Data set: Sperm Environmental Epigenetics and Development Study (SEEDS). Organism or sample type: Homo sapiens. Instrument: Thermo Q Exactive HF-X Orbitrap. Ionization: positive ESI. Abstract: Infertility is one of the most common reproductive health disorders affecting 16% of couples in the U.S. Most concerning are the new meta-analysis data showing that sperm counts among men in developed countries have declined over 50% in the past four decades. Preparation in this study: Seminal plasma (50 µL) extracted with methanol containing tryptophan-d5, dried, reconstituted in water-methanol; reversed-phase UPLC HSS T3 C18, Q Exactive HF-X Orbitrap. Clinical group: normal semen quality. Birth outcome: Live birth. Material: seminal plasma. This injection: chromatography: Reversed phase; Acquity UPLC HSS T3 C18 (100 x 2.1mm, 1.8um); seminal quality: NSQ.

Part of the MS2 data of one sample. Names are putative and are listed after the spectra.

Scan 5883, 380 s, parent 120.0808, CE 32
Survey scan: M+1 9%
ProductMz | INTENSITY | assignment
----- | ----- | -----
56.0496 | 1 | C3H6N+
74.0598 | 2 | 
78.9976 | 1 | 
84.9594 | 2 | 
88.9527 | 2 | 
91.0540 | 2 | C7H7+
93.0129 | 1 | 
93.0700 | 7 | C7H9+
103.0543 | 20 | C8H7+
104.0583 | 1 | 
104.9481 | 2 | 
106.9640 | 1 | 
111.0238 | 1 | 
118.0662 | 1 | 
120.0809 | 100 | C8H10N+ (precursor)
Scan 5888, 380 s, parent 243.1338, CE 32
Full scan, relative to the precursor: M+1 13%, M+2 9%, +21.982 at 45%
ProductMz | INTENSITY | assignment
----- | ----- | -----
69.0700 | 3 | 
84.0444 | 50 | C4H6NO+
86.0965 | 65 | C5H12N+
129.0660 | 27 | C5H9N2O2+
132.1021 | 46 | C6H14NO2+
169.1334 | 3 | 
197.1286 | 100 | C10H17N2O2+
225.1223 | 3 | 
243.1337 | 17 | C11H19N2O4+ (precursor)
Scan 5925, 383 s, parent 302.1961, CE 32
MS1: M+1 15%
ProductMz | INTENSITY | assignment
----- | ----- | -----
56.9702 | 1 | 
60.0810 | 6 | C3H10N+
70.0651 | 2 | 
81.0700 | 27 | C6H9+
85.0285 | 25 | C4H5O2+
99.0805 | 47 | C6H11O+
114.0550 | 2 | C5H8NO2+
116.0704 | 4 | C5H10NO2+
123.0796 | 2 | 
132.0819 | 2 | C9H10N+
141.0914 | 4 | C8H13O2+
144.1022 | 3 | C7H14NO2+
145.0496 | 4 | C6H9O4+
159.0920 | 11 | 
170.0613 | 3 | 
213.1127 | 2 | 
234.2756 | 1 | 
243.1214 | 9 | 
285.1244 | 6 | 
302.1968 | 100 | C15H28NO5+ (precursor)
Scan 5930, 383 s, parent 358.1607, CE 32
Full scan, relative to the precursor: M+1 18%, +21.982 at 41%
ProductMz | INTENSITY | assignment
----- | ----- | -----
70.0291 | 4 | C3H4NO+
84.0446 | 22 | C4H6NO+
86.0965 | 100 | C5H12N+
87.1001 | 4 | 
88.0390 | 6 | C3H6NO2+
110.0715 | 22 | C5H8N3+
111.0743 | 5 | 
132.1022 | 29 | C6H14NO2+
138.0688 | 2 | 
138.0928 | 3 | 
139.0491 | 5 | 
141.1024 | 4 | C7H13N2O+
155.0824 | 2 | 
155.1169 | 2 | 
156.0776 | 2 | 
156.1031 | 3 | 
181.0608 | 11 | C8H9N2O3+
182.0454 | 4 | C8H8NO4+
183.1136 | 5 | C9H15N2O2+
199.0720 | 3 | 
201.1236 | 44 | C9H17N2O3+
202.1259 | 15 | 
209.0554 | 21 | C9H9N2O4+
225.0995 | 6 | 
226.1007 | 2 | 
227.0653 | 11 | 
229.1197 | 4 | 
247.1278 | 12 | 
266.1501 | 5 | C13H20N3O3+
285.1193 | 10 | 
286.1214 | 6 | 
294.1443 | 16 | C14H20N3O4+
312.1557 | 20 | C14H22N3O5+
340.1545 | 4 | 
358.1582 | 6 | C15H24N3O7+ (precursor)
Scan 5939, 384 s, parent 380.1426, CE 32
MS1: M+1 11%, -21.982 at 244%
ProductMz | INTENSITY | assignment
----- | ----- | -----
72.0807 | 3 | C4H10N+
84.0438 | 2 | C4H6NO+
84.0806 | 3 | C5H10N+
86.0959 | 2 | C5H12N+
110.0715 | 3 | C5H8N3+
129.1032 | 2 | C6H13N2O+
144.1266 | 2 | 
152.0317 | 4 | C5H7NNaO3+
154.0842 | 8 | C6H13NNaO2+
201.1256 | 2 | C12H18NaO+
223.1054 | 2 | C9H16N2NaO3+
249.0487 | 21 | C9H10N2NaO5+
251.1002 | 2 | C10H16N2NaO4+
267.0582 | 33 | C9H12N2NaO6+
380.1430 | 100 | C15H23N3NaO7+ (precursor)
Scan 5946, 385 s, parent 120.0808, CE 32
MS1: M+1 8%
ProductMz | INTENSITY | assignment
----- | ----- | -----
55.9349 | 1 | 
56.0496 | 2 | C3H6N+
58.9428 | 1 | 
71.9291 | 1 | 
72.9367 | 1 | 
74.0602 | 3 | 
74.0874 | 1 | 
78.9972 | 1 | 
84.9600 | 4 | 
88.9528 | 3 | 
91.0544 | 1 | C7H7+
93.0128 | 1 | 
93.0700 | 6 | C7H9+
97.0073 | 1 | 
102.0550 | 1 | 
103.0543 | 22 | C8H7+
104.9488 | 4 | 
106.9632 | 2 | 
111.0232 | 2 | 
120.0809 | 100 | C8H10N+ (precursor)
Scan 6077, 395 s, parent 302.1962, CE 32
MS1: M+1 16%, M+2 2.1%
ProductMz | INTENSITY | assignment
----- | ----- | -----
60.0811 | 8 | C3H10N+
81.0700 | 10 | C6H9+
85.0285 | 72 | C4H5O2+
95.0858 | 5 | C7H11+
99.0806 | 10 | C6H11O+
103.0392 | 3 | 
123.0809 | 7 | C8H11O+
141.0912 | 3 | C8H13O2+
144.1028 | 4 | C7H14NO2+
145.0493 | 6 | C6H9O4+
159.0916 | 6 | 
170.0607 | 1 | 
225.1127 | 8 | C12H17O4+
243.1225 | 5 | C12H19O5+
285.1239 | 4 | 
302.1967 | 100 | C15H28NO5+ (precursor)
Scan 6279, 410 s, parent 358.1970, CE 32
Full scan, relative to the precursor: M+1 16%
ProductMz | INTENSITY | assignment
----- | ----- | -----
67.0860 | 6 | 
70.0654 | 11 | C4H8N+
84.0456 | 6 | 
84.0801 | 6 | C5H10N+
86.0966 | 100 | C5H12N+
110.0710 | 14 | C5H8N3+
116.0707 | 78 | C5H10NO2+
129.1026 | 8 | C6H13N2O+
169.1320 | 7 | 
195.0853 | 7 | 
197.1293 | 7 | C10H17N2O2+
229.1546 | 24 | C11H21N2O3+
243.1336 | 49 | C11H19N2O4+
299.1973 | 7 | C15H27N2O4+
358.2000 | 9 | C16H28N3O6+ (precursor)
Scan 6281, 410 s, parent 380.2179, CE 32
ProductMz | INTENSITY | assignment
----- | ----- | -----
60.0448 | 22 | C2H6NO+
70.0651 | 10 | C4H8N+
84.0445 | 15 | C4H6NO+
86.0969 | 32 | C5H12N+
110.0712 | 100 | C5H8N3+
120.0811 | 44 | C8H10N+
130.0500 | 12 | C5H8NO3+
147.0774 | 18 | C5H11N2O3+
155.0852 | 8 | C12H11+
173.1292 | 12 | C8H17N2O2+
213.9454 | 10 | 
233.1660 | 28 | C14H21N2O+
284.1270 | 9 | 
288.9966 | 9 | 
302.7931 | 10 | 
362.2165 | 9 | 
Scan 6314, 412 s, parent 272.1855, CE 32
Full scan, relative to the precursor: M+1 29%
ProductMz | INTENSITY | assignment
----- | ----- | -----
60.0810 | 6 | C3H10N+
83.0858 | 5 | C6H11+
85.0285 | 100 | C4H5O2+
111.0806 | 12 | C7H11O+
129.0915 | 4 | 
144.1019 | 3 | 
157.0490 | 3 | 
201.9152 | 3 | 
202.9112 | 7 | 
203.8827 | 3 | 
213.1128 | 31 | C11H17O4+
216.8896 | 3 | 
220.8840 | 2 | 
230.9066 | 2 | 
257.9065 | 4 | 
258.8993 | 10 | 
272.1855 | 86 | C14H26NO4+ (precursor)
Scan 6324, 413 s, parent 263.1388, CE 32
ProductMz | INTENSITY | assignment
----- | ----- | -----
70.0652 | 11 | C4H8N+
81.0695 | 6 | C6H9+
84.9597 | 11 | 
93.0695 | 9 | C7H9+
105.0706 | 14 | C8H9+
107.0850 | 5 | C8H11+
111.0801 | 7 | C7H11O+
116.0708 | 100 | C5H10NO2+
117.0698 | 5 | C9H9+
119.0851 | 7 | C9H11+
120.0810 | 93 | C8H10N+
121.0647 | 8 | C8H9O+
131.0849 | 6 | C10H11+
133.0651 | 6 | C9H9O+
143.0850 | 12 | C11H11+
145.1014 | 32 | C11H13+
147.0807 | 11 | C10H11O+
157.1006 | 6 | C12H13+
159.1169 | 9 | C12H15+
169.1014 | 7 | C13H13+
174.9014 | 15 | 
183.1176 | 8 | 
185.0982 | 6 | 
185.1319 | 23 | 
187.1125 | 16 | C13H15O+
192.9118 | 7 | 
199.1478 | 8 | 
203.1431 | 10 | 
205.1222 | 25 | C13H17O2+
208.8834 | 7 | 
209.1330 | 10 | 
217.1595 | 8 | 
227.1435 | 18 | 
245.1539 | 49 | 
248.9015 | 10 | 
248.9690 | 12 | 
Scan 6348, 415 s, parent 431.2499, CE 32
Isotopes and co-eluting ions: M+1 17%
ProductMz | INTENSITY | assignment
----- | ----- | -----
86.0965 | 100 | C5H12N+
131.1182 | 8 | C6H15N2O+
132.1020 | 23 | C6H14NO2+
141.0662 | 4 | C6H9N2O2+
142.0498 | 5 | C6H8NO3+
157.1349 | 3 | 
159.0766 | 40 | C6H11N2O3+
183.1134 | 6 | C9H15N2O2+
187.0715 | 30 | C7H11N2O4+
203.1395 | 13 | C9H19N2O3+
205.0834 | 2 | 
211.1073 | 3 | 
229.1185 | 51 | C10H17N2O4+
237.1232 | 3 | 
254.1500 | 11 | C12H20N3O3+
255.1321 | 4 | 
272.1600 | 14 | C12H22N3O4+
282.1454 | 4 | 
283.1299 | 5 | C13H19N2O5+
300.1552 | 38 | C13H22N3O5+
318.1661 | 22 | C13H24N3O6+
367.2337 | 8 | C18H31N4O4+
385.2437 | 4 | 
413.2421 | 3 | 
431.2506 | 37 | C19H35N4O7+ (precursor)
Scan 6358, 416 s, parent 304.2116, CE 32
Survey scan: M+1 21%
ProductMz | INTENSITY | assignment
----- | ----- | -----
60.0810 | 4 | C3H10N+
72.0807 | 6 | C4H10N+
84.0446 | 5 | C4H6NO+
85.0285 | 71 | C4H5O2+
101.0961 | 7 | C6H13O+
110.0712 | 5 | 
144.1019 | 4 | C7H14NO2+
145.0498 | 24 | C6H9O4+
156.0765 | 6 | 
204.1231 | 4 | C9H18NO4+
218.8689 | 7 | 
220.8828 | 5 | 
255.1500 | 2 | 
292.8858 | 3 | 
304.2124 | 100 | C15H30NO5+ (precursor)
Scan 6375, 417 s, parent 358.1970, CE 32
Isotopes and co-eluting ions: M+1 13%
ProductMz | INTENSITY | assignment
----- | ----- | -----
70.0653 | 11 | C4H8N+
84.0444 | 4 | 
86.0965 | 79 | C5H12N+
110.0707 | 3 | 
116.0708 | 100 | C5H10NO2+
130.0492 | 3 | 
197.1293 | 4 | 
225.1228 | 2 | 
229.1547 | 41 | C11H21N2O3+
243.1342 | 41 | C11H19N2O4+
358.1971 | 3 | C16H28N3O6+ (precursor)
Scan 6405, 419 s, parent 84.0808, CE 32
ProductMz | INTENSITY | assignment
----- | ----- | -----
53.0027 | 1 | 
55.0546 | 2 | C4H7+
56.0498 | 34 | C3H6N+
56.9650 | 6 | 
67.0543 | 2 | C5H7+
69.0575 | 1 | 
71.9520 | 17 | 
84.0809 | 100 | C5H10N+ (precursor)
Scan 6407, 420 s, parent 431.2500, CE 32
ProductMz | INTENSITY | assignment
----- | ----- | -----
84.0451 | 31 | C4H6NO+
84.0807 | 21 | C5H10N+
86.0966 | 100 | C5H12N+
88.0746 | 11 | 
110.0705 | 24 | C5H8N3+
132.1030 | 26 | C6H14NO2+
159.0776 | 33 | 
183.1100 | 16 | 
187.0721 | 24 | C7H11N2O4+
203.1409 | 15 | 
229.1193 | 48 | C10H17N2O4+
300.1549 | 31 | C13H22N3O5+
302.7599 | 19 | 
431.2456 | 41 | C19H35N4O7+ (precursor)
Scan 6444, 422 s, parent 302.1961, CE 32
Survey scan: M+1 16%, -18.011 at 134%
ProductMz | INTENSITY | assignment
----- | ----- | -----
52.0031 | 1 | 
60.0810 | 6 | C3H10N+
70.0648 | 2 | C4H8N+
71.0856 | 8 | C5H11+
72.0806 | 2 | C4H10N+
81.0699 | 4 | C6H9+
85.0285 | 32 | C4H5O2+
99.0804 | 20 | C6H11O+
110.0715 | 3 | 
141.0913 | 5 | C8H13O2+
142.0943 | 3 | 
144.1024 | 4 | C7H14NO2+
145.0494 | 3 | C6H9O4+
156.0771 | 3 | 
159.1014 | 5 | C8H15O3+
243.1221 | 4 | C12H19O5+
288.0730 | 2 | 
297.1850 | 2 | 
302.1966 | 100 | C15H28NO5+ (precursor)
Scan 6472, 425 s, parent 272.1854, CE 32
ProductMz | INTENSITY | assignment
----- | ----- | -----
85.0285 | 100 | C4H5O2+
110.0698 | 4 | 
111.0802 | 15 | C7H11O+
202.9109 | 14 | 
213.1121 | 30 | C11H17O4+
216.8919 | 12 | 
230.9071 | 7 | 
240.8882 | 6 | 
257.9058 | 11 | 
258.9027 | 25 | 
272.1852 | 89 | C14H26NO4+ (precursor)

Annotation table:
5883 (120.0808): Composition C8H10N+; not identified further.
5888 (243.1338): Composition C11H19N2O4+; not identified further. Class: Carboxylic acids and derivatives. May be an in-source fragment.
5925 (302.1961): acylcarnitine; CAR 8:1;O; C15H27NO5; [M+H]+.
5930 (358.1607): C15H24N3O7+; most likely C15H23N3O7 as [M+H]+. No structure assigned.
5939 (380.1426): C15H23N3NaO7+; most likely C15H23N3O7 as [M+Na]+. No structure assigned.
Ranked candidates for C15H23N3O7 [M+Na]+: CCC(C)C(NC(=O)C(CC(=O)O)NC(=O)C1CCC(=O)N1)C(=O)O (in silico) 10%; CC(C)CC(NC(=O)C(CC(=O)O)NC(=O)C1CCC(=O)N1)C(=O)O (in silico) 8%; not listed 82%
5946 (120.0808): Composition C8H10N+; not identified further.
6077 (302.1962): [M+H]+ of CAR 8:1;O, C15H27NO5 (rule-based lipid annotation).
6279 (358.1970): C16H28N3O6+; most likely C16H27N3O6 as [M+H]+. No structure assigned. Class: Carboxylic acids and derivatives.
Ranked candidates for C16H27N3O6 [M+H]+: CCC(C)C(NC(=O)C(CO)NC(C)=O)C(=O)N1CCCC1C(=O)O (in silico) 12%; not listed 88%
6281 (380.2179): C19H30N3O5+; most likely C19H29N3O5 as [M+H]+. No structure assigned.
6314 (272.1855): Lipid: CAR 7:1 (C14H25NO4, [M+H]+).
6324 (263.1388): Composition C14H19N2O3+; not identified further. This ion alone may not settle the call.
6348 (431.2499): C19H35N4O7+; most likely C19H34N4O7 as [M+H]+. No structure assigned.
6358 (304.2116): [M+H]+ of CAR 8:0;O, C15H29NO5 (rule-based lipid annotation).
6375 (358.1970): C16H28N3O6+; most likely C16H27N3O6 as [M+H]+. No structure assigned. Class: Carboxylic acids and derivatives.
Ranked candidates for C16H27N3O6 [M+H]+: CCC(C)C(NC(=O)C(CO)NC(C)=O)C(=O)N1CCCC1C(=O)O (in silico) 12%; not listed 88%
6405 (84.0808): Composition C5H10N+; not identified further.
Ranked candidates: Prolinol, OCC1CCCN1 as [M+H-H2O]+ 19%; piperidin-3-ol, OC1CCCNC1 as [M+H-H2O]+ 10%; Tetrahydropyridine, C1=CNCCC1 as [M+H]+ 5%; not listed 66%
6407 (431.2500): C19H35N4O7+; most likely C19H34N4O7 as [M+H]+. No structure assigned.
6444 (302.1961): [M+H]+ of CAR 8:1;O, C15H27NO5 (rule-based lipid annotation). Only the carbons, unsaturation and extra oxygens of the chain are known.
6472 (272.1854): Composition C14H26NO4+; not identified further. Class: Fatty Acyls.
